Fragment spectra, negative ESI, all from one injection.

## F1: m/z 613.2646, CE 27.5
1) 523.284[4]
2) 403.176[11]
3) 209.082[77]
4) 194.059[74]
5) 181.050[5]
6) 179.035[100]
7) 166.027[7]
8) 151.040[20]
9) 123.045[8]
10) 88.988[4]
Ion C33H41O11-, likely [M-H]- of C33H42O11; structure open.
Fragment ions: 88.988: C2HO4-; 123.045: C7H7O2-; 151.040: C8H7O3-; 179.035: C9H7O4-; 181.050: C9H9O4-; 194.059: C10H10O4-•; 209.082: C11H13O4-; 403.176: C22H27O7-

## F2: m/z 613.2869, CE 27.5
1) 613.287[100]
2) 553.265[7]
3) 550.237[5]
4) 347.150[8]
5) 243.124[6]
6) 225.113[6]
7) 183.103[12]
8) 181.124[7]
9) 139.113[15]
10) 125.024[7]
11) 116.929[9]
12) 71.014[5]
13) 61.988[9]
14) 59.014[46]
Ion formula C30H45O13-; adduct and structure open.
Fragment ions: 59.014: C2H3O2-; 71.014: C3H3O2-; 125.024: C6H5O3-; 139.113: C9H15O-; 181.124: C11H17O2-; 183.103: C10H15O3-; 225.113: C12H17O4-; 243.124: C12H19O5-; 347.150: C19H23O6-; 553.265: C28H41O11- loss of C2H4O2; 613.287: C30H45O13- (precursor)

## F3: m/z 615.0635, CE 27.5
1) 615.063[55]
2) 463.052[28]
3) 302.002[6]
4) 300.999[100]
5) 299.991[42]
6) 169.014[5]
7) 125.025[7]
Ion C27H19O17-, likely [M-H]- of C27H20O17; structure open. Class: Tannins.
Fragment ions: 125.025: C6H5O3-; 169.014: C7H5O5-; 463.052: C20H15O13- loss of C7H4O4; 615.063: C27H19O17- (precursor)

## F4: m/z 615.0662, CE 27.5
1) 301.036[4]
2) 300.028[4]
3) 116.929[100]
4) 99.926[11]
Unassigned.

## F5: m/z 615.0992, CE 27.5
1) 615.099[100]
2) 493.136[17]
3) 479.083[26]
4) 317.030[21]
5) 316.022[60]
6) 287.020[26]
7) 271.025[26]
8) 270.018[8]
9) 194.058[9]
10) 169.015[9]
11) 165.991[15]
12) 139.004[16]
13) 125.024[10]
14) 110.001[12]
Ion C28H23O16-, likely [M-H]- of C28H24O16; structure open.
Fragment ions: 125.024: C6H5O3-; 169.015: C7H5O5-; 194.058: C10H10O4-•; 316.022: C15H8O8-•; 317.030: C15H9O8-; 479.083: C21H19O13- loss of C7H4O3; 615.099: C28H23O16- (precursor)

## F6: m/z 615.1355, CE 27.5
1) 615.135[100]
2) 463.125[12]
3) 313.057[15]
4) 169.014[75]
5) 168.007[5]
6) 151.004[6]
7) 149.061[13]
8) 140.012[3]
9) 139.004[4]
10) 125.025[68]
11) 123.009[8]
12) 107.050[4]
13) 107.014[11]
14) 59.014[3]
Ion C29H27O15-, likely [M-H]- of C29H28O15; structure open.
Fragment ions: 59.014: C2H3O2-; 107.050: C7H7O-; 125.025: C6H5O3-; 149.061: C9H9O2-; 169.014: C7H5O5-; 313.057: C13H13O9-; 463.125: C22H23O11- loss of C7H4O4; 615.135: C29H27O15- (precursor)

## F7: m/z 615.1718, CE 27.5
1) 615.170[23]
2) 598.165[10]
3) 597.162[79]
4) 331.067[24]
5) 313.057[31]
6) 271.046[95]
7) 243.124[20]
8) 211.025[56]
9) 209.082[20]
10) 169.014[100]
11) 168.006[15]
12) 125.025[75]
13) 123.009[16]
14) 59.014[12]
Ion C30H31O14-, likely [M-H]- of C30H32O14; structure open.
Fragment ions: 59.014: C2H3O2-; 125.025: C6H5O3-; 168.006: C7H4O5-•; 169.014: C7H5O5-; 209.082: C11H13O4-; 211.025: C9H7O6-; 243.124: C12H19O5-; 271.046: C11H11O8-; 313.057: C13H13O9-; 331.067: C13H15O10-; 597.162: C30H29O13- loss of H2O; 615.170: C30H31O14- (precursor)

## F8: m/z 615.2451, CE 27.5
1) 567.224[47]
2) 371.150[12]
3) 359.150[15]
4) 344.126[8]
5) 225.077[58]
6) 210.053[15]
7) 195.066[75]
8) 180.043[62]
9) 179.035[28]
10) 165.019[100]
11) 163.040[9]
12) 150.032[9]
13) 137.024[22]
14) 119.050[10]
Ion C32H39O12-, likely [M-H]- of C32H40O12; structure open.
Fragment ions: 119.050: C8H7O-; 137.024: C7H5O3-; 163.040: C9H7O3-; 165.019: C8H5O4-; 179.035: C9H7O4-; 180.043: C9H8O4-•; 195.066: C10H11O4-; 210.053: C10H10O5-•; 225.077: C11H13O5-; 359.150: C20H23O6-; 371.150: C21H23O6-; 567.224: C31H35O10- loss of CH4O2
Ranked candidates for C32H40O12 [M-H]-: COc1cc(C(O)C(CO)Oc2c(OC)cc(C3Oc4c(OC)cc(CCCO)cc4C3CO)cc2OC)cc(OC)c1O (in silico): 0.14; something else: 0.86

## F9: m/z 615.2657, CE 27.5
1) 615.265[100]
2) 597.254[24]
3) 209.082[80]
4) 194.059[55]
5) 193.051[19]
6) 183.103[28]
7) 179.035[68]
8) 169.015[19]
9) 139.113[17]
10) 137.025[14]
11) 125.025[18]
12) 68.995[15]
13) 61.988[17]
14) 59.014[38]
Tentative composition C29H43O14-.
Fragment ions: 59.014: C2H3O2-; 125.025: C6H5O3-; 137.025: C7H5O3-; 139.113: C9H15O-; 169.015: C7H5O5-; 179.035: C9H7O4-; 183.103: C10H15O3-; 193.051: C10H9O4-; 194.059: C10H10O4-•; 209.082: C11H13O4-; 597.254: C29H41O13- loss of H2O; 615.265: C29H43O14- (precursor)

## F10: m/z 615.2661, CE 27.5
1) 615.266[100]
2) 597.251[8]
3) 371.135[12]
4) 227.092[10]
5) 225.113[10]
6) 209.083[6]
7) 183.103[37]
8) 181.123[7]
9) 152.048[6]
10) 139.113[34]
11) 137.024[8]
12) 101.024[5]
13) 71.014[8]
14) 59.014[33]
Ion formula C29H43O14-; adduct and structure open.
Fragment ions: 59.014: C2H3O2-; 71.014: C3H3O2-; 101.024: C4H5O3-; 137.024: C7H5O3-; 139.113: C9H15O-; 152.048: C8H8O3-•; 181.123: C11H17O2-; 183.103: C10H15O3-; 209.083: C11H13O4-; 225.113: C12H17O4-; 227.092: C11H15O5-; 371.135: C17H23O9-; 615.266: C29H43O14- (precursor)

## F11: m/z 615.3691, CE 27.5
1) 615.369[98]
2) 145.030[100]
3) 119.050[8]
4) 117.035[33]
Ion formula C39H51O6-; adduct and structure open.
Fragment ions: 117.035: C8H5O-; 119.050: C8H7O-; 145.030: C9H5O2-; 615.369: C39H51O6- (precursor)

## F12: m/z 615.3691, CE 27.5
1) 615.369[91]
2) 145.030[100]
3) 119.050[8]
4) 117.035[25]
Ion formula C39H51O6-; adduct and structure open.
Fragment ions: 117.035: C8H5O-; 119.050: C8H7O-; 145.030: C9H5O2-; 615.369: C39H51O6- (precursor)

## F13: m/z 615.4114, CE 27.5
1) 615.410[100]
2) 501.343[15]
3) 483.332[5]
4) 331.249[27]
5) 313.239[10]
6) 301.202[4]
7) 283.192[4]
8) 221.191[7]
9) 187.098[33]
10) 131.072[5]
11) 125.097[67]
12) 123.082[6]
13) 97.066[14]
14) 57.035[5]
Ion C33H59O10-, likely [M-H]- of C33H60O10; structure open.
Fragment ions: 57.035: C3H5O-; 97.066: C6H9O-; 123.082: C8H11O-; 125.097: C8H13O-; 131.072: C6H11O3-; 187.098: C9H15O4-; 221.191: C15H25O-; 283.192: C16H27O4-; 301.202: C16H29O5-; 313.239: C18H33O4-; 331.249: C18H35O5-; 483.332: C27H47O7- loss of C6H12O3; 501.343: C27H49O8- loss of C6H10O2; 615.410: C33H59O10- (precursor)

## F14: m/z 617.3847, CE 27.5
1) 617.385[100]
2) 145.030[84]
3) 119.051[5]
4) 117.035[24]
Formula C39H54O6, ion [M-H]-. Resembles 3-O-E-p-coumaroyl alphitolic acid (C=C(C)C1CCC2(C(=O)O)CCC3(C)C(CCC4C5(C)CC(O)C(OC(=O)C=Cc6ccc(O)cc6)C(C)(C)C5CCC43C)C12) but not peak for peak; possibly an isomer. (Prenol lipids).
Fragment ions: 119.051: C8H7O-; 145.030: C9H5O2-; 617.385: C39H53O6- (precursor)

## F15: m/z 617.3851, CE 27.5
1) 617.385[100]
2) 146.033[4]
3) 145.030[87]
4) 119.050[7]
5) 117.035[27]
C39H54O6, [M-H]-: 3-O-E-p-coumaroyl alphitolic acid or an isomer (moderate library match). C=C(C)C1CCC2(C(=O)O)CCC3(C)C(CCC4C5(C)CC(O)C(OC(=O)C=Cc6ccc(O)cc6)C(C)(C)C5CCC43C)C12. Class: Prenol lipids.
Fragment ions: 119.050: C8H7O-; 145.030: C9H5O2-; 617.385: C39H53O6- (precursor)

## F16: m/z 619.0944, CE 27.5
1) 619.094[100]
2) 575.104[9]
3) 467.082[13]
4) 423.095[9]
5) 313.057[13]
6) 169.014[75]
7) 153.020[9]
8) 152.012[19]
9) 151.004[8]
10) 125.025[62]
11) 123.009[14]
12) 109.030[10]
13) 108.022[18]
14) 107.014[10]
Level 3: related to the [M-H]- ion of 1,2,6-Trigalloylglucose, O=C(OCC1OC(OC(=O)c2cc(O)c(O)c(O)c2)C(OC(=O)c2cc(O)c(O)c(O)c2)C(O)C1O)c1cc(O)c(O)c(O)c1, with -O (-15.9949 Da). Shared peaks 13, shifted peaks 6. Formula C27H24O17, [M-H]-. Treat the relationship as a lead only.
Fragment ions: 108.022: C6H4O2-•; 109.030: C6H5O2-; 125.025: C6H5O3-; 152.012: C7H4O4-•; 153.020: C7H5O4-; 169.014: C7H5O5-; 313.057: C13H13O9-; 619.094: C27H23O17- (precursor)

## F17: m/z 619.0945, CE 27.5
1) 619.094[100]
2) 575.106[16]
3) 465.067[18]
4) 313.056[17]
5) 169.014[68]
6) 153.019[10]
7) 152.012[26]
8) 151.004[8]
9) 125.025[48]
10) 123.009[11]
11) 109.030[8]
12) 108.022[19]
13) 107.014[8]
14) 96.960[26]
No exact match. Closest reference: 1,2,6-Trigalloylglucose, O=C(OCC1OC(OC(=O)c2cc(O)c(O)c(O)c2)C(OC(=O)c2cc(O)c(O)c(O)c2)C(O)C1O)c1cc(O)c(O)c(O)c1 ([M-H]- 635.0890), shifted by -15.9949 (-O). (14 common, 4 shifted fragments) So [M-H]- of C27H24O17. The link is tentative.
Fragment ions: 108.022: C6H4O2-•; 109.030: C6H5O2-; 125.025: C6H5O3-; 152.012: C7H4O4-•; 153.019: C7H5O4-; 169.014: C7H5O5-; 313.056: C13H13O9-; 465.067: C20H17O13- loss of C7H6O4; 619.094: C27H23O17- (precursor)

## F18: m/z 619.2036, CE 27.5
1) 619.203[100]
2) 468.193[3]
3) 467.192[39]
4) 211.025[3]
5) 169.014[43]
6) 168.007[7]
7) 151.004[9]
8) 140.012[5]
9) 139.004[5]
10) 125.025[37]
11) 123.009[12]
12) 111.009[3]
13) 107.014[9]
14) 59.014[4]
Ion C30H35O14-, likely [M-H]- of C30H36O14; structure open.
Fragment ions: 59.014: C2H3O2-; 111.009: C5H3O3-; 125.025: C6H5O3-; 140.012: C6H4O4-•; 168.007: C7H4O5-•; 169.014: C7H5O5-; 211.025: C9H7O6-; 467.192: C23H31O10- loss of C7H4O4; 619.203: C30H35O14- (precursor)

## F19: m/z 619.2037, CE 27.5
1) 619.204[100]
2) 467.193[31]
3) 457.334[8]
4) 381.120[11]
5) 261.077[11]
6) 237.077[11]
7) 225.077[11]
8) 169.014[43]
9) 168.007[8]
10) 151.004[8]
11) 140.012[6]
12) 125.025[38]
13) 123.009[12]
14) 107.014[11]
Ion formula C30H35O14-; adduct and structure open.
Fragment ions: 125.025: C6H5O3-; 140.012: C6H4O4-•; 168.007: C7H4O5-•; 169.014: C7H5O5-; 225.077: C11H13O5-; 237.077: C12H13O5-; 261.077: C14H13O5-; 381.120: C18H21O9-; 467.193: C23H31O10- loss of C7H4O4; 619.204: C30H35O14- (precursor)

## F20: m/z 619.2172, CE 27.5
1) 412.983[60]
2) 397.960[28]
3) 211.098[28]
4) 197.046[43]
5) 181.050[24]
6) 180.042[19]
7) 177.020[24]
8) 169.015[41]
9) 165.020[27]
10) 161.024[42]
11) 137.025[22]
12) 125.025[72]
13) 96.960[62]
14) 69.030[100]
No confident match or formula.

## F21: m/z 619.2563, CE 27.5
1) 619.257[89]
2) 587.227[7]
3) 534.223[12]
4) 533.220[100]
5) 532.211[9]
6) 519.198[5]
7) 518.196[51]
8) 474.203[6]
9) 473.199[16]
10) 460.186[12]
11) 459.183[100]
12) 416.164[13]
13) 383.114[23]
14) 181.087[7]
No annotation.

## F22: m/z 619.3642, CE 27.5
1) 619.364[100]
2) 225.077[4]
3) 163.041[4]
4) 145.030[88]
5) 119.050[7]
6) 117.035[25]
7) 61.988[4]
Ion C38H51O7-, likely [M-H]- of C38H52O7; structure open.
Fragment ions: 117.035: C8H5O-; 119.050: C8H7O-; 145.030: C9H5O2-; 163.041: C9H7O3-; 225.077: C11H13O5-; 619.364: C38H51O7- (precursor)

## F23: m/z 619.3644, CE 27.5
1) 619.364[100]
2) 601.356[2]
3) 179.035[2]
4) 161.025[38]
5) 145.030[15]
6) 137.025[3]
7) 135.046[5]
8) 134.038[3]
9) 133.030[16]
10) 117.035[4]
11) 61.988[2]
Ion C38H51O7-, likely [M-H]- of C38H52O7; structure open.
Fragment ions: 117.035: C8H5O-; 133.030: C8H5O2-; 135.046: C8H7O2-; 137.025: C7H5O3-; 145.030: C9H5O2-; 161.025: C9H5O3-; 179.035: C9H7O4-; 601.356: C38H49O6- loss of H2O; 619.364: C38H51O7- (precursor)

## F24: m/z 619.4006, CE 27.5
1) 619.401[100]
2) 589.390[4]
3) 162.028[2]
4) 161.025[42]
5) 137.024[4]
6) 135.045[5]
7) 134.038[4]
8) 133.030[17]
Ion C39H55O6-, likely [M-H]- of C39H56O6; structure open. Class: Prenol lipids.
Fragment ions: 133.030: C8H5O2-; 134.038: C8H6O2-•; 135.045: C8H7O2-; 137.024: C7H5O3-; 161.025: C9H5O3-; 589.390: C38H53O5- loss of CH2O; 619.401: C39H55O6- (precursor)

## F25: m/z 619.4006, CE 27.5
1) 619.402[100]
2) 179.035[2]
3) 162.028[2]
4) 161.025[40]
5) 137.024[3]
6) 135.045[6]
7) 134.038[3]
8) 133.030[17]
Ion C39H55O6-, likely [M-H]- of C39H56O6; structure open. Class: Prenol lipids.
Fragment ions: 133.030: C8H5O2-; 135.045: C8H7O2-; 137.024: C7H5O3-; 161.025: C9H5O3-; 179.035: C9H7O4-; 619.402: C39H55O6- (precursor)

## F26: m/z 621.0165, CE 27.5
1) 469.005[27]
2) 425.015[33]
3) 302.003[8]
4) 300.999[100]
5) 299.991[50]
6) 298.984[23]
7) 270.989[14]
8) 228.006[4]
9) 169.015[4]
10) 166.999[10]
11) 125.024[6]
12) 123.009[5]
Unknown.

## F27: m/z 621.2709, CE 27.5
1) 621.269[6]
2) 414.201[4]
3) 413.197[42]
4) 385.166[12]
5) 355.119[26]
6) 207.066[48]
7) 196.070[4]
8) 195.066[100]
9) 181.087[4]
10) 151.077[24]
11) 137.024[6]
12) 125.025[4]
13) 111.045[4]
Ion formula C35H41O10-; adduct and structure open.
Fragment ions: 111.045: C6H7O2-; 125.025: C6H5O3-; 137.024: C7H5O3-; 151.077: C9H11O2-; 181.087: C10H13O3-; 195.066: C10H11O4-; 207.066: C11H11O4-; 355.119: C20H19O6-; 385.166: C22H25O6-; 413.197: C24H29O6-; 621.269: C35H41O10- (precursor)

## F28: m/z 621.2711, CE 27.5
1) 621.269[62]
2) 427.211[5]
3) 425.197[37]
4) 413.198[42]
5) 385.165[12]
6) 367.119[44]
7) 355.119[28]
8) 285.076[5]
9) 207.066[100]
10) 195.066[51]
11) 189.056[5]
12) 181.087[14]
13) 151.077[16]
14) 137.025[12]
Ion C35H41O10-, likely [M-H]- of C35H42O10; structure open.
Fragment ions: 137.025: C7H5O3-; 151.077: C9H11O2-; 181.087: C10H13O3-; 189.056: C11H9O3-; 195.066: C10H11O4-; 207.066: C11H11O4-; 285.076: C16H13O5-; 355.119: C20H19O6-; 367.119: C21H19O6-; 385.165: C22H25O6-; 413.198: C24H29O6-; 425.197: C25H29O6- loss of C10H12O4; 621.269: C35H41O10- (precursor)

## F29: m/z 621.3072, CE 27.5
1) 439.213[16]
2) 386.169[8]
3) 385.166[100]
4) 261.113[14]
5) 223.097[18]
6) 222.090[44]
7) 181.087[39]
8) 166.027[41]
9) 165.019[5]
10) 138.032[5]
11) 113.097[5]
Ion C36H45O9-, likely [M-H]- of C36H46O9; structure open.
Fragment ions: 113.097: C7H13O-; 165.019: C8H5O4-; 166.027: C8H6O4-•; 181.087: C10H13O3-; 222.090: C12H14O4-•; 223.097: C12H15O4-; 261.113: C15H17O4-; 385.166: C22H25O6-; 439.213: C26H31O6- loss of C10H14O3

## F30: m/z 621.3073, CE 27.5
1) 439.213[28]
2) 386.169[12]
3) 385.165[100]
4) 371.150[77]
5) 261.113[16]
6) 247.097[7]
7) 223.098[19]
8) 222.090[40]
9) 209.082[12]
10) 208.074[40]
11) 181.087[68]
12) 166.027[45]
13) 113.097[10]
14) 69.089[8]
Ion C36H45O9-, likely [M-H]- of C36H46O9; structure open.
Fragment ions: 113.097: C7H13O-; 166.027: C8H6O4-•; 181.087: C10H13O3-; 208.074: C11H12O4-•; 209.082: C11H13O4-; 222.090: C12H14O4-•; 223.098: C12H15O4-; 247.097: C14H15O4-; 261.113: C15H17O4-; 371.150: C21H23O6-; 385.165: C22H25O6-; 439.213: C26H31O6- loss of C10H14O3

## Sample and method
Organism listed for the study: Callistemon rigidus
Mass spectrometer: Q Exactive
Dataset: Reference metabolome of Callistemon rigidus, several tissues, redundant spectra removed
